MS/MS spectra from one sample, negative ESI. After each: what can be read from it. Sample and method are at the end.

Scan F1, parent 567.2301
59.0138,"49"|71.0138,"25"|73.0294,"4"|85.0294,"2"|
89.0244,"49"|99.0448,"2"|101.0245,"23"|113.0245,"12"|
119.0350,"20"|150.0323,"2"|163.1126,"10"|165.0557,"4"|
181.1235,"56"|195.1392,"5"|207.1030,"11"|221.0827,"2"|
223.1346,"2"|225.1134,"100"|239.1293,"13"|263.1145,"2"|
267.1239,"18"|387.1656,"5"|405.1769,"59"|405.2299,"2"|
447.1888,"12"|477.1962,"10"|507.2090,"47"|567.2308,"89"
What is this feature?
Ion formula C24H39O15-; adduct and structure open. Energy setting: 27.5.
Peak formulas, by exact mass: 59.0138: C2H3O2-; 71.0138: C3H3O2-; 73.0294: C3H5O2-; 89.0244: C3H5O3-; 101.0245: C4H5O3-; 113.0245: C5H5O3-; 119.0350: C4H7O4-; 163.1126: C11H15O-; 165.0557: C9H9O3-; 181.1235: C11H17O2-; 195.1392: C12H19O2-; 207.1030: C12H15O3-; 225.1134: C12H17O4-; 239.1293: C13H19O4-; 267.1239: C14H19O5-; 387.1656: C18H27O9-; 405.1769: C18H29O10-; 447.1888: C20H31O11-; 477.1962: C21H33O12- (C3H6O3 lost); 507.2090: C22H35O13- (C2H4O2 lost); 567.2308: precursor

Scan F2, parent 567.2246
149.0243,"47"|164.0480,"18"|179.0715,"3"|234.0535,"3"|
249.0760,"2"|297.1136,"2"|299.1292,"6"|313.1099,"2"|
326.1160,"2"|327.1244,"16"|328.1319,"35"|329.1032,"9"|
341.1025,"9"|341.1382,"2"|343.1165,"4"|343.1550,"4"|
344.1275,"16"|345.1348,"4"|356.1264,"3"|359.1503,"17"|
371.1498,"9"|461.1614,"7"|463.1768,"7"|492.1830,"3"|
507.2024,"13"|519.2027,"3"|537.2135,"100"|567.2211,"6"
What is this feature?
Ion formula C31H35O10-; adduct and structure open. Energy setting: 27.5.
Peak formulas, by exact mass: 149.0243: C8H5O3-; 164.0480: C9H8O3-•; 299.1292: C18H19O4-; 327.1244: C19H19O5-; 328.1319: C19H20O5-•; 329.1032: C18H17O6-; 341.1025: C19H17O6-; 343.1550: C20H23O5-; 344.1275: C19H20O6-•; 359.1503: C20H23O6-; 371.1498: C21H23O6-; 461.1614: C27H25O7-; 463.1768: C27H27O7-; 507.2024: C29H31O8- (C2H4O2 lost); 537.2135: C30H33O9- (CH2O lost); 567.2211: precursor

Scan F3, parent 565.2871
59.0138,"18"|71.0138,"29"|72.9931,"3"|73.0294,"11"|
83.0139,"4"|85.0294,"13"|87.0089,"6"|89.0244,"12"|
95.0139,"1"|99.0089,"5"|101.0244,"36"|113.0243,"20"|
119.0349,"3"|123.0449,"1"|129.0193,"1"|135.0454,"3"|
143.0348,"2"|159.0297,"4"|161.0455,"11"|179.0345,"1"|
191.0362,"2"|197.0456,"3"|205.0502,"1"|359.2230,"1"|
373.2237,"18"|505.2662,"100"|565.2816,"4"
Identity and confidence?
Likely formula C24H42O11 ([M+CH3COO]-, ion C26H45O13-). Energy setting: 27.5.
Peak formulas, by exact mass: 59.0138: C2H3O2-; 71.0138: C3H3O2-; 73.0294: C3H5O2-; 83.0139: C4H3O2-; 85.0294: C4H5O2-; 87.0089: C3H3O3-; 89.0244: C3H5O3-; 99.0089: C4H3O3-; 101.0244: C4H5O3-; 113.0243: C5H5O3-; 161.0455: C6H9O5-; 373.2237: C19H33O7-; 505.2662: C24H41O11- (C2H4O2 lost); 565.2816: precursor

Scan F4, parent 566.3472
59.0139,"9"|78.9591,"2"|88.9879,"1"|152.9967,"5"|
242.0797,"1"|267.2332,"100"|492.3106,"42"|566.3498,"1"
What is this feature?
Ion formula C27H53NO9P-; adduct and structure open. Energy setting: 27.5.
Peak formulas, by exact mass: 59.0139: C2H3O2-; 152.9967: C3H6O5P-; 267.2332: C17H31O2-; 492.3106: C24H47NO7P- (C3H6O2 lost); 566.3498: precursor

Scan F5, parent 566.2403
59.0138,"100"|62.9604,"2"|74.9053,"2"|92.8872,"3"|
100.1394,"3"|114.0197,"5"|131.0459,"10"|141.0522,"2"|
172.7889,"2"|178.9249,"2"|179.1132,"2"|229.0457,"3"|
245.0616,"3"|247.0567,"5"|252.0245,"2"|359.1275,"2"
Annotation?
No annotation. Energy setting: 27.5.

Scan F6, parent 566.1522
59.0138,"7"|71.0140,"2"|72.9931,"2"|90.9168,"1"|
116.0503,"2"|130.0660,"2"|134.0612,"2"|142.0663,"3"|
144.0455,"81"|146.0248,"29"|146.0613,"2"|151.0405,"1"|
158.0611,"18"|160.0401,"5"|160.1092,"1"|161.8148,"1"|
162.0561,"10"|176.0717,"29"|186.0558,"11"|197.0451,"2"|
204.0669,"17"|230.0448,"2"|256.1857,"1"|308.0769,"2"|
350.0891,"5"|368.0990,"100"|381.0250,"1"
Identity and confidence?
Formula C25H29NO14 ([M-H]-), rings plus double bonds: 12. No structure assigned. Energy setting: 27.5.
Peak formulas, by exact mass: 59.0138: C2H3O2-; 144.0455: C9H6NO-; 158.0611: C10H8NO-; 160.0401: C9H6NO2-; 162.0561: C9H8NO2-; 176.0717: C10H10NO2-; 186.0558: C11H8NO2-; 204.0669: C11H10NO3-; 350.0891: C16H16NO8-; 368.0990: C16H18NO9-

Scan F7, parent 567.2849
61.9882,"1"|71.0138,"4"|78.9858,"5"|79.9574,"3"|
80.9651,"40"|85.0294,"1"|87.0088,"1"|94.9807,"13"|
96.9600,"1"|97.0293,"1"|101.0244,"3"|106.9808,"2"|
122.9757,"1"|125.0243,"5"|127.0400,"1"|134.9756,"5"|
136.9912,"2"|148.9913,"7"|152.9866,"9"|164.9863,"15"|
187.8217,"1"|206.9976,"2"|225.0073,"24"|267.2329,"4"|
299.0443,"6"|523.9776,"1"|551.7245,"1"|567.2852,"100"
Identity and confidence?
Likely formula C26H48O11S ([M-H]-, ion C26H47O11S-). Energy setting: 27.5.
Peak formulas, by exact mass: 71.0138: C3H3O2-; 78.9858: CH3O2S-; 80.9651: HO3S-; 94.9807: CH3O3S-; 101.0244: C4H5O3-; 106.9808: C2H3O3S-; 125.0243: C6H5O3-; 134.9756: C3H3O4S-; 136.9912: C3H5O4S-; 148.9913: C4H5O4S-; 152.9866: C3H5O5S-; 164.9863: C4H5O5S-; 206.9976: C6H7O6S-; 225.0073: C6H9O7S-; 267.2329: C17H31O2-; 299.0443: C9H15O9S-; 567.2852: precursor

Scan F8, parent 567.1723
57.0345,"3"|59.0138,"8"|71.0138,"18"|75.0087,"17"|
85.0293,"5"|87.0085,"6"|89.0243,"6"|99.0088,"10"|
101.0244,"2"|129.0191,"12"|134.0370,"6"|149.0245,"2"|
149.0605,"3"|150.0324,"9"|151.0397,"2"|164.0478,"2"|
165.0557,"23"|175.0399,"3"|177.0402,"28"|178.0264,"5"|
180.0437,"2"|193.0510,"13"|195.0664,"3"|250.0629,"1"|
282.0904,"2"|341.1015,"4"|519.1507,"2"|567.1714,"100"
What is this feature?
Likely formula C26H32O14 ([M-H]-, ion C26H31O14-). Energy setting: 27.5.
Peak formulas, by exact mass: 57.0345: C3H5O-; 59.0138: C2H3O2-; 71.0138: C3H3O2-; 75.0087: C2H3O3-; 85.0293: C4H5O2-; 87.0085: C3H3O3-; 89.0243: C3H5O3-; 99.0088: C4H3O3-; 101.0244: C4H5O3-; 129.0191: C5H5O4-; 134.0370: C8H6O2-•; 149.0245: C8H5O3-; 149.0605: C9H9O2-; 150.0324: C8H6O3-•; 151.0397: C8H7O3-; 165.0557: C9H9O3-; 175.0399: C10H7O3-; 177.0402: C6H9O6-; 178.0264: C9H6O4-•; 193.0510: C10H9O4-; 195.0664: C10H11O4-; 519.1507: C25H27O12- (CH4O2 lost); 567.1714: precursor

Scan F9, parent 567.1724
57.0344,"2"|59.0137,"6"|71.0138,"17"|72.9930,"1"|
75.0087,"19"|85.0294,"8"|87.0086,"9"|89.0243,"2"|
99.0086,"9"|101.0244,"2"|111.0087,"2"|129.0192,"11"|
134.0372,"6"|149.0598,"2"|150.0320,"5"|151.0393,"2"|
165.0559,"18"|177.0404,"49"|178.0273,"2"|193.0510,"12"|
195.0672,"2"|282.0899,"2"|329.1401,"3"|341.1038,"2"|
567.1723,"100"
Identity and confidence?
Likely formula C26H32O14 ([M-H]-, ion C26H31O14-). Energy setting: 27.5.
Peak formulas, by exact mass: 59.0137: C2H3O2-; 71.0138: C3H3O2-; 75.0087: C2H3O3-; 85.0294: C4H5O2-; 87.0086: C3H3O3-; 89.0243: C3H5O3-; 99.0086: C4H3O3-; 101.0244: C4H5O3-; 111.0087: C5H3O3-; 129.0192: C5H5O4-; 134.0372: C8H6O2-•; 150.0320: C8H6O3-•; 151.0393: C8H7O3-; 165.0559: C9H9O3-; 177.0404: C6H9O6-; 193.0510: C10H9O4-; 329.1401: C19H21O5-; 341.1038: C19H17O6-; 567.1723: precursor

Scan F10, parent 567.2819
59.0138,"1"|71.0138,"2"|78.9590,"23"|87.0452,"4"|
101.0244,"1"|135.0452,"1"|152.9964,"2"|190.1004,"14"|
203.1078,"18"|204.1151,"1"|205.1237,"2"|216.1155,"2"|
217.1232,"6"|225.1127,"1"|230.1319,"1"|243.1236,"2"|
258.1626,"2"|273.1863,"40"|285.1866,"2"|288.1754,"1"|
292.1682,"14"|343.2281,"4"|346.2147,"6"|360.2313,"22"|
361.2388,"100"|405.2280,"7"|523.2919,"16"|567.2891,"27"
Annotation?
Ion formula C29H43O11-; adduct and structure open. Energy setting: 27.5.
Peak formulas, by exact mass: 87.0452: C4H7O2-; 190.1004: C12H14O2-•; 203.1078: C13H15O2-; 217.1232: C14H17O2-; 273.1863: C18H25O2-; 292.1682: C17H24O4-•; 343.2281: C22H31O3-; 360.2313: C22H32O4-•; 361.2388: C22H33O4-; 405.2280: C23H33O6-; 523.2919: C28H43O9- (CO2 lost)

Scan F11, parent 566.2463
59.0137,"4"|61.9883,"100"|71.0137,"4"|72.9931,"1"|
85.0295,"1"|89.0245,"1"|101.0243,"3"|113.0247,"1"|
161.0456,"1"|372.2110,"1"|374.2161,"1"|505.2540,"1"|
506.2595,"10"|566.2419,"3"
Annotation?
The ion is best explained as C24H40NO14-. Energy setting: 27.5.
Peak formulas, by exact mass: 59.0137: C2H3O2-; 566.2419: precursor

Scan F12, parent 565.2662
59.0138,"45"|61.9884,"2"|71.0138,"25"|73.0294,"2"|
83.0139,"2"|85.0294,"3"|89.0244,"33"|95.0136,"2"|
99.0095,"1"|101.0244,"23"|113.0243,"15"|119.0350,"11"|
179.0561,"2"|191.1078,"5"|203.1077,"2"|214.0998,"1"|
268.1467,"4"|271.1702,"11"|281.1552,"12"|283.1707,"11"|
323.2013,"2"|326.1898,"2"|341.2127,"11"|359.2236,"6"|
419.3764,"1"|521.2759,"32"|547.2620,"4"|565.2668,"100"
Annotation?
Likely formula C29H42O11 ([M-H]-, ion C29H41O11-). Energy setting: 27.5.
Peak formulas, by exact mass: 59.0138: C2H3O2-; 71.0138: C3H3O2-; 85.0294: C4H5O2-; 89.0244: C3H5O3-; 95.0136: C5H3O2-; 101.0244: C4H5O3-; 113.0243: C5H5O3-; 119.0350: C4H7O4-; 179.0561: C6H11O6-; 191.1078: C12H15O2-; 271.1702: C18H23O2-; 281.1552: C19H21O2-; 283.1707: C19H23O2-; 341.2127: C22H29O3-; 359.2236: C22H31O4-; 521.2759: C28H41O9- (CO2 lost); 565.2668: precursor

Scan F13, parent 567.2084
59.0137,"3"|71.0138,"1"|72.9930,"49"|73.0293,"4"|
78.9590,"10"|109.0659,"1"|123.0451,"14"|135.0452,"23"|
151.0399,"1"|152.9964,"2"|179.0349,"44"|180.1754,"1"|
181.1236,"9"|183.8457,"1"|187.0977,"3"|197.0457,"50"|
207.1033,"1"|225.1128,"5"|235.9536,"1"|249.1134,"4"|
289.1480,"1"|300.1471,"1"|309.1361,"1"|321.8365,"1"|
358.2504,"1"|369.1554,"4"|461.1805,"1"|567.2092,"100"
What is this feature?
Ion formula C27H35O13-; adduct and structure open. Energy setting: 27.5.
Peak formulas, by exact mass: 59.0137: C2H3O2-; 72.9930: C2HO3-; 73.0293: C3H5O2-; 123.0451: C7H7O2-; 135.0452: C8H7O2-; 179.0349: C9H7O4-; 181.1236: C11H17O2-; 187.0977: C9H15O4-; 197.0457: C9H9O5-; 225.1128: C12H17O4-; 249.1134: C14H17O4-; 369.1554: C18H25O8-; 567.2092: precursor

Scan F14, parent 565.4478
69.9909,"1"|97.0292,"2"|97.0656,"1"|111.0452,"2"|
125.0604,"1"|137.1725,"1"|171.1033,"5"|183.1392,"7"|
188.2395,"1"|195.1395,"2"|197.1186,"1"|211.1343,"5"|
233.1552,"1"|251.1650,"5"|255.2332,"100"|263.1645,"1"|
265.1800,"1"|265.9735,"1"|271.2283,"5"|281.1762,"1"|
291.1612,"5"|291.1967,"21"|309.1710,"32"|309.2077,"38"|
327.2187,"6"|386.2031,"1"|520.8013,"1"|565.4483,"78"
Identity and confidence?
Ion formula C34H61O6-; adduct and structure open. Energy setting: 27.5.
Peak formulas, by exact mass: 171.1033: C9H15O3-; 183.1392: C11H19O2-; 211.1343: C12H19O3-; 251.1650: C15H23O3-; 255.2332: C16H31O2-; 271.2283: C16H31O3-; 291.1612: C17H23O4-; 291.1967: C18H27O3-; 309.1710: C17H25O5-; 309.2077: C18H29O4-; 327.2187: C18H31O5-; 565.4483: precursor

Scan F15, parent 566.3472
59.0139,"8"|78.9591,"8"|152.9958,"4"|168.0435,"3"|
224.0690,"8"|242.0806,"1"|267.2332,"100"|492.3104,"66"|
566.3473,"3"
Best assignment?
Ion formula C27H53NO9P-; adduct and structure open. Energy setting: 27.5.
Peak formulas, by exact mass: 59.0139: C2H3O2-; 78.9591: O3P-; 224.0690: C7H15NO5P-; 267.2332: C17H31O2-; 492.3104: C24H47NO7P- (C3H6O2 lost); 566.3473: precursor

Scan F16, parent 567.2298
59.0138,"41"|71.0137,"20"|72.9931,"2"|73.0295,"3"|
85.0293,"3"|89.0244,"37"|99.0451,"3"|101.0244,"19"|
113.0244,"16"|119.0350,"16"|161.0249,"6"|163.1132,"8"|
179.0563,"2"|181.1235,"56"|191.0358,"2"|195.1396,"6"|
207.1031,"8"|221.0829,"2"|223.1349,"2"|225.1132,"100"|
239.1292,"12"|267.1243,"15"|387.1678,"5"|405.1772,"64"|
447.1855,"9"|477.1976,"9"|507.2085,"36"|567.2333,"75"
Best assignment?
No confident match or formula. Energy setting: 27.5.

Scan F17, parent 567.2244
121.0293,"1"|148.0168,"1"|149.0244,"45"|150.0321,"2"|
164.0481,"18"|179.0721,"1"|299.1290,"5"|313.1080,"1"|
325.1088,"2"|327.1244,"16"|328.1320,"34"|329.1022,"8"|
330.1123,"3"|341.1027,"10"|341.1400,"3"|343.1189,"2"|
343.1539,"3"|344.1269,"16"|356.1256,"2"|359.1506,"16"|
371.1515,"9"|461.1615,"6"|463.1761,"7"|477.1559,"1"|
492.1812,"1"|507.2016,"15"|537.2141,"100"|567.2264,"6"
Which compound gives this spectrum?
Ion formula C31H35O10-; adduct and structure open. Energy setting: 27.5.
Peak formulas, by exact mass: 149.0244: C8H5O3-; 164.0481: C9H8O3-•; 299.1290: C18H19O4-; 327.1244: C19H19O5-; 328.1320: C19H20O5-•; 329.1022: C18H17O6-; 341.1027: C19H17O6-; 344.1269: C19H20O6-•; 359.1506: C20H23O6-; 371.1515: C21H23O6-; 461.1615: C27H25O7-; 463.1761: C27H27O7-; 507.2016: C29H31O8- (C2H4O2 lost); 537.2141: C30H33O9- (CH2O lost); 567.2264: precursor

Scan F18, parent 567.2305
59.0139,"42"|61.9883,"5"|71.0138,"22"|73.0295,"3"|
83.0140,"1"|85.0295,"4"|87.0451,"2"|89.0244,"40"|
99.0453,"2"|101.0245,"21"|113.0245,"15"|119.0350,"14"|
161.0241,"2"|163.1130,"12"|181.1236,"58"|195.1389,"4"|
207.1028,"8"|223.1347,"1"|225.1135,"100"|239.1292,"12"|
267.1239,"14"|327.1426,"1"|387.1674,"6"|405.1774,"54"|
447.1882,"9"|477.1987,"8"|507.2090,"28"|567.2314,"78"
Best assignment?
Ion formula C24H39O15-; adduct and structure open. Energy setting: 27.5.
Peak formulas, by exact mass: 59.0139: C2H3O2-; 71.0138: C3H3O2-; 89.0244: C3H5O3-; 101.0245: C4H5O3-; 113.0245: C5H5O3-; 119.0350: C4H7O4-; 163.1130: C11H15O-; 181.1236: C11H17O2-; 207.1028: C12H15O3-; 225.1135: C12H17O4-; 239.1292: C13H19O4-; 267.1239: C14H19O5-; 387.1674: C18H27O9-; 405.1774: C18H29O10-; 447.1882: C20H31O11-; 477.1987: C21H33O12- (C3H6O3 lost); 507.2090: C22H35O13- (C2H4O2 lost); 567.2314: precursor

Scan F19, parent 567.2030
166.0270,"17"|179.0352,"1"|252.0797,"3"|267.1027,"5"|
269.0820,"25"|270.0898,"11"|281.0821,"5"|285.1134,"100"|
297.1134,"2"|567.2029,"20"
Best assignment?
Likely formula C34H32O8 ([M-H]-, ion C34H31O8-). Energy setting: 27.5.
Peak formulas, by exact mass: 166.0270: C8H6O4-•; 267.1027: C17H15O3-; 269.0820: C16H13O4-; 270.0898: C16H14O4-•; 281.0821: C17H13O4-; 285.1134: C17H17O4-; 567.2029: precursor

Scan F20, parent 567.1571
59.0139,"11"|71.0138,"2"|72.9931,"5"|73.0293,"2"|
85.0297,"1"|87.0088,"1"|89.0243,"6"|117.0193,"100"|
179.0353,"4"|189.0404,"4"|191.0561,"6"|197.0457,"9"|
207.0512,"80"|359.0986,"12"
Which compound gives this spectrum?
Best ion formula, uncertain: C22H31O17-. Energy setting: 27.5.
Peak formulas, by exact mass: 59.0139: C2H3O2-; 72.9931: C2HO3-; 89.0243: C3H5O3-; 117.0193: C4H5O4-; 189.0404: C7H9O6-; 191.0561: C7H11O6-; 197.0457: C9H9O5-; 207.0512: C7H11O7-; 359.0986: C15H19O10-

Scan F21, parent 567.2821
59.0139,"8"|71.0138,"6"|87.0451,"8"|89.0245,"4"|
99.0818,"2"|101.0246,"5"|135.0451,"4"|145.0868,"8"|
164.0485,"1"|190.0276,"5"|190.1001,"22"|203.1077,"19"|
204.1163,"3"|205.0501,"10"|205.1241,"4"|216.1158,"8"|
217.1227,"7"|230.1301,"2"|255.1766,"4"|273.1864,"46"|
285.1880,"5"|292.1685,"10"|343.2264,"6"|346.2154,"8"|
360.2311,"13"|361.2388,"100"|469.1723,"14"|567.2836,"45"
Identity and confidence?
Ion formula C29H43O11-; adduct and structure open. Energy setting: 27.5.
Peak formulas, by exact mass: 59.0139: C2H3O2-; 71.0138: C3H3O2-; 87.0451: C4H7O2-; 101.0246: C4H5O3-; 145.0868: C7H13O3-; 190.1001: C12H14O2-•; 203.1077: C13H15O2-; 205.0501: C11H9O4-; 217.1227: C14H17O2-; 255.1766: C18H23O-; 273.1864: C18H25O2-; 360.2311: C22H32O4-•; 361.2388: C22H33O4-; 469.1723: C22H29O11- (C7H14 lost); 567.2836: precursor

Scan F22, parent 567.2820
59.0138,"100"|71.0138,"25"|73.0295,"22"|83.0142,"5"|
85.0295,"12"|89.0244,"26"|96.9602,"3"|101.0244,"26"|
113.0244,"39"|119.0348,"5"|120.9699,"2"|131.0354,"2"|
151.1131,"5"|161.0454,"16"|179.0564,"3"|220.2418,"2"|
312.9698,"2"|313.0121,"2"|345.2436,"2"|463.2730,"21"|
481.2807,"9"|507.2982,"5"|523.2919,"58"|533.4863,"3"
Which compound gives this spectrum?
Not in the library, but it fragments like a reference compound (C=C1C(OC2OC(CO)C(O)C(O)C2O)CC2C(C)(C)C(O)CCC2(C)C1CCC(C)=CCOC(=O)CC(=O)O) offset by -2.0157 = -H2. (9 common, 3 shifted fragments) Formula C29H44O11, [M-H]-. The scaffold is a hypothesis. Energy setting: 27.5.
Peak formulas, by exact mass: 59.0138: C2H3O2-; 71.0138: C3H3O2-; 73.0295: C3H5O2-; 83.0142: C4H3O2-; 85.0295: C4H5O2-; 89.0244: C3H5O3-; 101.0244: C4H5O3-; 113.0244: C5H5O3-; 119.0348: C4H7O4-; 161.0454: C6H9O5-; 179.0564: C6H11O6-; 481.2807: C26H41O8- (C3H2O3 lost); 523.2919: C28H43O9- (CO2 lost)

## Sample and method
Study organism: Coptis chinensis
Mass spectrometer: Q Exactive
Dataset: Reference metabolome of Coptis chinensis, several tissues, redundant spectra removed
